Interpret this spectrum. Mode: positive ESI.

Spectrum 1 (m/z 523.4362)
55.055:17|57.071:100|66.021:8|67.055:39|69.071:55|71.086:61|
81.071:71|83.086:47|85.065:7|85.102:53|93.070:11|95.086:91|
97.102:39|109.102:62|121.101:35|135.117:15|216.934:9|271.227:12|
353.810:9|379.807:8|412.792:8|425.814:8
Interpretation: The ion is C32H59O5+. This ion alone may not settle the call.
Peaks:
  m/z 55.055 C4H7+
  m/z 57.071 C4H9+
  m/z 67.055 C5H7+
  m/z 69.071 C5H9+
  m/z 71.086 C5H11+
  m/z 81.071 C6H9+
  m/z 83.086 C6H11+
  m/z 85.065 C5H9O+
  m/z 85.102 C6H13+
  m/z 93.070 C7H9+
  m/z 95.086 C7H11+
  m/z 97.102 C7H13+
  m/z 109.102 C8H13+
  m/z 271.227 C16H31O3+
